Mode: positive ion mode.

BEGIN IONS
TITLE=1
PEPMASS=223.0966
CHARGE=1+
57.0702 87 C4H9+
93.0699 62 C7H9+
107.0855 77 C8H11+
111.0441 158 C6H7O2+
117.0699 136 C9H9+
121.0649 53 C8H9O+
135.0441 66 C8H7O2+
135.0805 82 C9H11O+
145.0648 109 C10H9O+
149.0598 128 C9H9O2+
150.0912 57
159.9693 72
163.0753 400 C10H11O2+
178.0862 122
181.0859 480 C10H13O3+
181.1216 81
183.1016 239
199.0599 55
205.0496 470
205.0856 187 C12H13O3+
205.1220 83
223.0963 999 C12H15O4+ precursor
END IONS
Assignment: The ion is C12H15O4+. RT 244 s.

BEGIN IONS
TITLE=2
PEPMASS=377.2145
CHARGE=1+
81.0700 14 C6H9+
120.0807 19
149.1073 35
163.0727 508 C6H7N6+
164.0772 22
165.0896 13
177.0884 999 C7H9N6+
178.0924 64
207.0990 980 C8H11N6O+
208.1023 69
225.1088 14 C7H17N2O6+
239.1252 160
253.1411 48
269.1355 175
270.1388 15
283.1515 230 C11H19N6O3+
284.1555 19
287.1449 19
301.1625 43 C11H21N6O4+
315.1793 16
337.1610 24
359.1475 15
END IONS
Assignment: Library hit: n1c(N(CO)COC)nc(N(COC)COC)nc1N(COC)COC; C14H28N6O6; [M+H]+. RT 241 s.

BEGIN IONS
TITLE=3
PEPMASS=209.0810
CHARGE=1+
69.0336 275 C4H5O+
103.0542 17 C8H7+
105.0700 71 C8H9+
121.0649 16 C8H9O+
123.0441 265 C7H7O2+
123.0804 40 C8H11O+
131.0492 25 C9H7O+
133.0649 72 C9H9O+
135.0442 31 C8H7O2+
135.0805 105 C9H11O+
137.0961 29 C9H13O+
147.0806 15 C10H11O+
149.0598 86 C9H9O2+
150.0677 24
159.0441 44 C10H7O2+
163.0754 174 C10H11O2+
165.0911 63 C10H13O2+
167.0703 40 C9H11O3+
177.0547 56 C10H9O3+
181.0859 21 C10H13O3+
191.0703 197 C11H11O3+
209.0809 999 C11H13O4+ precursor
END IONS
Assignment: The ion is C11H13O4+. RT 244 s.

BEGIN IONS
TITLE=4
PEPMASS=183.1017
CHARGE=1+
55.0546 36 C4H7+
72.0808 41
83.0491 33 C5H7O+
95.0855 30 C7H11+
99.0440 47 C5H7O2+
100.0757 38
111.0441 118 C6H7O2+
113.9637 53
119.0856 25 C9H11+
123.0441 120 C7H7O2+
123.0805 33 C8H11O+
125.0598 90 C7H9O2+
137.0961 26 C9H13O+
139.0754 120 C8H11O2+
141.0546 61 C7H9O3+
151.0754 395 C9H11O2+
152.0788 26
165.0547 31
165.0911 146 C10H13O2+
166.0849 26
167.0703 65 C9H11O3+
183.1016 999 C10H15O3+ precursor
END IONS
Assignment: Likely formula C10H14O3 ([M+H]+, ion C10H15O3+). RT 250 s.

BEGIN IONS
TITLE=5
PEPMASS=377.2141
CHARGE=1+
163.0726 430 C6H7N6+
164.0773 16
177.0883 994 C7H9N6+
178.0922 46
207.0989 999 C8H11N6O+
208.1022 54
239.1250 145
240.1278 10
253.1407 49
269.1356 213
270.1380 14
283.1513 295 C11H19N6O3+
284.1553 23
287.1443 12
301.1609 21 C11H21N6O4+
315.1781 18
337.1596 18
345.1891 14
END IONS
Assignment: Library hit: COCN(CO)c1nc(N(COC)COC)nc(N(COC)COC)n1; C14H28N6O6; [M+H]+. RT 230 s.

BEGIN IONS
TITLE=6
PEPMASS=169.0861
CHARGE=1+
69.0336 41 C4H5O+
69.0700 35 C5H9+
81.0699 98 C6H9+
85.0284 240 C4H5O2+
95.0855 40 C7H11+
105.0699 34 C8H9+
107.0856 60 C8H11+
109.0284 33 C6H5O2+
109.0649 79 C7H9O+
109.1012 155
123.0805 52 C8H11O+
123.1168 39
127.0390 363 C6H7O3+
127.0754 62 C7H11O2+
128.9507 47
133.1012 114
141.1275 38
146.9614 55
151.0754 570 C9H11O2+
151.1116 78
152.0798 33
169.0860 999 C9H13O3+ precursor
END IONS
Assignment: Likely formula C9H12O3 ([M+H]+, ion C9H13O3+). RT 239 s.
Structure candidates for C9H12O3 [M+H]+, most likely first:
- 5-acetyl-2,6-dimethyl-2,3-dihydropyran-4-one, CC(=O)C1=C(C)OC(C)CC1=O 0.21
- 2-acetyl-3-hydroxy-5-methylcyclohex-2-en-1-one, CC(=O)C1=C(O)CC(C)CC1=O 0.12
- something else 0.67

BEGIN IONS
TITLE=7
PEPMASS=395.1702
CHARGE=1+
163.0731 153
173.0960 237 C12H13O+
207.0989 128
215.1432 491 C15H19O+
239.1441 145 C17H19O+
243.1381 304 C16H19O2+
247.1320 125 C15H19O3+
267.1381 403 C18H19O2+
269.1556 303
271.1328 440 C17H19O3+
285.1487 280 C18H21O3+
287.1643 121 C18H23O3+
295.1328 438 C19H19O3+
299.1277 234 C18H19O4+
313.1435 513 C19H21O4+
317.1383 181 C18H21O5+
323.1278 140 C20H19O4+
331.1537 204 C19H23O5+
341.1384 999 C20H21O5+
342.1414 142
359.1489 843 C20H23O6+
377.1569 142
END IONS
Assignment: Likely formula C20H26O8 ([M+H]+, ion C20H27O8+). RT 240 s.

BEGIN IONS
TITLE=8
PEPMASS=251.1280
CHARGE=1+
57.0338 117 C3H5O+
99.0441 140 C5H7O2+
117.0546 26
123.0440 20
125.0598 17
133.0649 21
151.0390 365 C8H7O3+
151.0751 37
152.0423 17
153.0910 91 C9H13O2+
161.0596 36
163.0754 17
179.0703 999 C10H11O3+
180.0736 59
191.0701 19
191.1066 41 C12H15O2+
197.0808 656 C10H13O4+
198.0843 35
209.0809 94 C11H13O4+
209.1167 56 C12H17O3+
210.0846 25
251.1275 121 C14H19O4+ precursor
END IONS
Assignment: Likely formula C14H18O4 ([M+H]+, ion C14H19O4+). RT 243 s.

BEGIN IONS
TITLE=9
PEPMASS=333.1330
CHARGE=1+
163.0726 184
164.0773 27
177.0882 25
178.0924 15
181.0858 14
195.0990 35
207.0985 15
208.1020 12
225.1095 50
239.1251 41
243.0657 39
243.1015 300 C15H15O3+
244.1049 22
270.0429 27
270.0882 48
271.0964 999 C16H15O4+
272.0999 97
288.0528 29
293.0581 49
315.1225 812 C18H19O5+
316.1256 85
333.1322 248 C18H21O6+ precursor
END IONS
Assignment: Likely formula C18H20O6 ([M+H]+, ion C18H21O6+). RT 229 s.

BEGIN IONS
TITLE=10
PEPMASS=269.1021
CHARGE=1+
69.0336 55 C4H5O+
123.0441 40 C7H7O2+
125.0234 69 C6H5O3+
133.0648 10
135.0441 17
135.0804 15
141.0546 19
149.0597 23
163.0735 60
165.0908 11
167.0339 374 C8H7O4+
167.0703 176 C9H11O3+
168.0370 14
177.0547 42 C10H9O3+
177.0882 48
180.1019 12
191.0703 74 C11H11O3+
207.0991 11
208.0971 12
209.0809 999 C11H13O4+
210.0842 57
227.0914 22
END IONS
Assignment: Likely formula C13H16O6 ([M+H]+, ion C13H17O6+). RT 233 s.

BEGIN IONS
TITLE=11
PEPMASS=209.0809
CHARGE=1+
55.0546 29 C4H7+
69.0336 271 C4H5O+
101.0598 57 C5H9O2+
105.0699 64 C8H9+
108.0444 92
120.0809 34
122.0600 32
123.0440 247 C7H7O2+
123.0804 35 C8H11O+
133.0648 61 C9H9O+
135.0441 35 C8H7O2+
135.0804 92 C9H11O+
149.0597 76 C9H9O2+
159.0440 39 C10H7O2+
163.0753 149 C10H11O2+
165.0910 50 C10H13O2+
167.0338 63 C8H7O4+
167.0702 114 C9H11O3+
177.0546 69 C10H9O3+
180.1019 51
191.0703 177 C11H11O3+
209.0808 999 C11H13O4+ precursor
END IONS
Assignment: Formula only (level 4): ion C11H13O4+; adduct uncertain. May be an in-source fragment of scan 10. RT 233 s.

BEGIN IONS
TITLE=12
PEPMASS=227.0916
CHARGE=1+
67.0179 25
69.0336 21
109.0284 26
109.0648 24
123.0440 102 C7H7O2+
125.0233 24
127.0389 23
137.0597 36
139.0754 32
141.0546 109 C7H9O3+
151.0753 252 C9H11O2+
163.0751 24
165.0546 107 C9H9O3+
167.0339 58 C8H7O4+
167.0702 87 C9H11O3+
171.0287 32
177.0547 51 C10H9O3+
183.0652 993 C9H11O4+
184.0686 45
209.0808 163 C11H13O4+
209.1146 25
227.0914 999 C11H15O5+ precursor
END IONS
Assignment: Likely formula C11H14O5 ([M+H]+, ion C11H15O5+). RT 238 s.
Structure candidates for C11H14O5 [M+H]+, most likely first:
- pyrenocine B, COc1cc(=O)oc(C)c1C(=O)CC(C)O 0.21
- Isochlamydosporol, COc1cc(=O)oc2c1C(O)OC(C)C2C 0.09
- something else 0.70

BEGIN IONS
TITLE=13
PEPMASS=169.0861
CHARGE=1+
81.0699 83 C6H9+
85.0284 208 C4H5O2+
95.0856 51 C7H11+
105.0699 33 C8H9+
107.0855 42 C8H11+
109.0285 31 C6H5O2+
109.0648 80 C7H9O+
109.1012 87
123.0441 128 C7H7O2+
123.0804 56 C8H11O+
127.0390 327 C6H7O3+
127.0754 55 C7H11O2+
128.9507 38
133.1012 80
141.0545 26 C7H9O3+
141.1273 28
146.9615 42
150.0912 37
151.0754 574 C9H11O2+
151.1114 53
152.0800 33
169.0859 999 C9H13O3+ precursor
END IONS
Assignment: Likely formula C9H12O3 ([M+H]+, ion C9H13O3+). RT 250 s.
Structure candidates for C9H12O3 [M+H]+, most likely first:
- 5-acetyl-2,6-dimethyl-2,3-dihydropyran-4-one, CC(=O)C1=C(C)OC(C)CC1=O 0.21
- 2-acetyl-3-hydroxy-5-methylcyclohex-2-en-1-one, CC(=O)C1=C(O)CC(C)CC1=O 0.12
- something else 0.67

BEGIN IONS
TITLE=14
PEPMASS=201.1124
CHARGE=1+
57.0702 97 C4H9+
67.0544 97 C5H7+
69.0336 130 C4H5O+
69.0700 54 C5H9+
71.0492 68 C4H7O+
81.0699 247 C6H9+
85.0648 119 C5H9O+
93.0699 58 C7H9+
95.0855 236 C7H11+
99.0441 183 C5H7O2+
119.0856 70 C9H11+
137.0962 58 C9H13O+
141.0910 999 C8H13O2+
142.0946 54
147.1169 95
148.0519 118
155.0963 71
157.0573 206
165.0912 123 C10H13O2+
165.1275 80
183.1037 100
198.0075 52
END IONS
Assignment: Likely formula C10H16O4 ([M+H]+, ion C10H17O4+). RT 239 s.

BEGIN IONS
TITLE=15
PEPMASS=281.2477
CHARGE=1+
55.0546 431 C4H7+
57.0702 460 C4H9+
67.0544 469 C5H7+
69.0700 956 C5H9+
81.0699 839 C6H9+
83.0855 981 C6H11+
95.0855 999 C7H11+
97.1013 987 C7H13+
107.0855 470 C8H11+
109.1012 650 C8H13+
111.1169 392 C8H15+
119.0855 383 C9H11+
133.1012 449 C10H13+
161.1325 380
226.9511 446
245.0811 432
245.1538 408
245.2264 702 C18H29+
250.0864 911
263.1630 388
263.2368 576 C18H31O+
267.0890 597
END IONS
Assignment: The ion is C18H33O2+. Class: Fatty Acyls. RT 246 s.

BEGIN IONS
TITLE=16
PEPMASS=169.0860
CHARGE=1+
67.0543 48 C5H7+
69.0336 43 C4H5O+
69.0700 53 C5H9+
81.0699 117 C6H9+
85.0284 329 C4H5O2+
91.0542 48 C7H7+
93.0699 43 C7H9+
95.0855 45 C7H11+
105.0699 72 C8H9+
107.0855 121 C8H11+
109.0648 80 C7H9O+
109.1012 221
123.0804 55 C8H11O+
123.1168 48
127.0390 457 C6H7O3+
127.0753 61 C7H11O2+
133.1012 362
140.1151 76
141.1274 103
151.0753 610 C9H11O2+
151.1116 205
169.0859 999 C9H13O3+ precursor
END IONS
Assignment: Likely formula C9H12O3 ([M+H]+, ion C9H13O3+). RT 227 s.
Structure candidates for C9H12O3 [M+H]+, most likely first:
- 5-acetyl-2,6-dimethyl-2,3-dihydropyran-4-one, CC(=O)C1=C(C)OC(C)CC1=O 0.10
- 2-acetyl-3-hydroxy-5-methylcyclohex-2-en-1-one, CC(=O)C1=C(O)CC(C)CC1=O 0.10
- something else 0.80

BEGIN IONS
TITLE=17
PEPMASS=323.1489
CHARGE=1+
62.0603 18
69.0700 69 C5H9+
81.0700 14
95.0855 12
97.0648 24
113.0961 15
123.1168 12
189.0547 999 C11H9O3+
190.0580 60
191.0702 206 C11H11O3+
192.0745 14
193.0496 44 C10H9O4+
215.0702 24
217.0855 13
233.0809 192 C13H13O4+
234.0840 13
269.1173 25
276.1709 18
287.1279 198 C17H19O4+
288.1313 19
305.1383 30
323.1465 15 C17H23O6+ precursor
END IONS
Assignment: Likely formula C17H22O6 ([M+H]+, ion C17H23O6+). RT 231 s.

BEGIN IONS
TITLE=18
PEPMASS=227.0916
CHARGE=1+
67.0180 27
109.0285 27
123.0441 145 C7H7O2+
124.0474 51
127.0391 26
137.0598 33
139.0754 46 C8H11O2+
141.0547 107 C7H9O3+
151.0753 253 C9H11O2+
163.1117 25
165.0547 111 C9H9O3+
166.0945 26
167.0339 60 C8H7O4+
167.0703 77 C9H11O3+
171.0287 34
174.0254 43
177.0547 55 C10H9O3+
183.0314 100
183.0653 998 C9H11O4+
184.0689 48
209.0809 182 C11H13O4+
227.0914 999 C11H15O5+ precursor
END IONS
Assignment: The ion is C11H15O5+. RT 248 s.

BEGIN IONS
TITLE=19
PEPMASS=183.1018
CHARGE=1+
55.0546 39 C4H7+
72.0808 60
83.0492 35 C5H7O+
95.0492 26 C6H7O+
95.0856 27 C7H11+
99.0441 31 C5H7O2+
100.0757 55
111.0441 113 C6H7O2+
113.9637 51
119.0856 25 C9H11+
123.0441 128 C7H7O2+
123.0804 36 C8H11O+
125.0598 78 C7H9O2+
137.0963 25 C9H13O+
139.0755 109 C8H11O2+
141.0547 44 C7H9O3+
151.0754 359 C9H11O2+
152.0787 25
165.0547 27
165.0911 134 C10H13O2+
167.0703 61 C9H11O3+
183.1017 999 C10H15O3+ precursor
END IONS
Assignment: The ion is C10H15O3+. RT 239 s.

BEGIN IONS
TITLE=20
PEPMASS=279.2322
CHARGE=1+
67.0544 651 C5H7+
69.0700 161 C5H9+
71.0857 114 C5H11+
81.0700 999 C6H9+
83.0855 114 C6H11+
93.0700 158 C7H9+
95.0856 975 C7H11+
99.0805 127 C6H11O+
107.0855 166 C8H11+
109.1013 546 C8H13+
121.1012 160 C9H13+
123.1169 366 C9H15+
124.0394 114
135.1170 130 C10H15+
137.1326 205 C10H17+
147.1170 104 C11H15+
149.0235 279
173.1325 168
261.1477 213
261.2213 121 C18H29O+
262.1801 255
279.2321 680 C18H31O2+ precursor
END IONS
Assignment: The ion is C18H31O2+. Class: Fatty Acyls. RT 248 s.

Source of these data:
Organism or sample type: Alternaria
MS platform: Q Exactive
Material: fungal culture extract
Extract: ethyl acetate
Time: 3 weeks
Method: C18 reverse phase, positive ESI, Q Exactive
Project: Chemical and Genetic Fungal Diversity
Tags: LCMS, ALTERNARIA
Accession: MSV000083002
